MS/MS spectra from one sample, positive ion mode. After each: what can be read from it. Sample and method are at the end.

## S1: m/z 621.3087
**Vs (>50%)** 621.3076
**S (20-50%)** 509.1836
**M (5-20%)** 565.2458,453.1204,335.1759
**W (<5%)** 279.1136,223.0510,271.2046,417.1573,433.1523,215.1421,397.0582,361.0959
Ion C33H51O7P2+, likely [M+H]+ of C33H50O7P2; structure open. tR 279 s.
Structure candidates for C33H50O7P2 [M+H]+, most likely first: CC(C)(C)c1ccc(OP2OCC3(CO2)COP(=O)(Oc2ccc(C(C)(C)C)cc2C(C)(C)C)OC3)c(C(C)(C)C)c1 0.30; CC(C)(C)c1ccc(OP2(=O)OCC3(CO2)COP(=O)(c2ccc(C(C)(C)C)cc2C(C)(C)C)OC3)c(C(C)(C)C)c1 (in silico) 0.04; none of these 0.66

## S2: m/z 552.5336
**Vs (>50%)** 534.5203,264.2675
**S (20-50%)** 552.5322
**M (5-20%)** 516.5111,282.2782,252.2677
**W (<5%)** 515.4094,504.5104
Level 3: Cer 18:1;O2/17:0 | C35H69NO3 | [M+H]+. Double-bond positions are not determined. tR 438 s.

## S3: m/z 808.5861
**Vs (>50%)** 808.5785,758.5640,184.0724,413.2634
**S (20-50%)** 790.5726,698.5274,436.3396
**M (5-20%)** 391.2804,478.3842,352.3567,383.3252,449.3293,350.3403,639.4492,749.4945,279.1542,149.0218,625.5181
phosphatidylcholine; PC 38:5; C46H82NO8P; [M+H]+. Sum composition; the individual chains are not resolved. tR 314 s.

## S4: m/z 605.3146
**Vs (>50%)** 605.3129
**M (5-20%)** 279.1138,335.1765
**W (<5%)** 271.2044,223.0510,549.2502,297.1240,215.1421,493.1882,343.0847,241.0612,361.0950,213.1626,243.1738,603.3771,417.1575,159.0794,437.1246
Level 2: Bis (2,4-di-tert-butylphenyl) pentaerythritol diphosphite | C33H50O6P2 | [M+H]+ | CC(C)(C)c1ccc(OP2OCC3(CO2)COP(Oc2ccc(C(C)(C)C)cc2C(C)(C)C)OC3)c(C(C)(C)C)c1. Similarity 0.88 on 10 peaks. tR 435 s.

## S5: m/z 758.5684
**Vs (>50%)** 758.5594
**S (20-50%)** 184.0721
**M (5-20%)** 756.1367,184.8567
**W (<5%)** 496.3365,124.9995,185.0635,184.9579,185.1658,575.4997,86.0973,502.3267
Level 3: PC 34:2 | C42H80NO8P | [M+H]+. tR 390 s.

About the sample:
Source: Homo sapiens
Material: plasma
Title: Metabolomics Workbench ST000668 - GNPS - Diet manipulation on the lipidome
Keywords: Metabolomics Workbench, ST000668, MS analysis
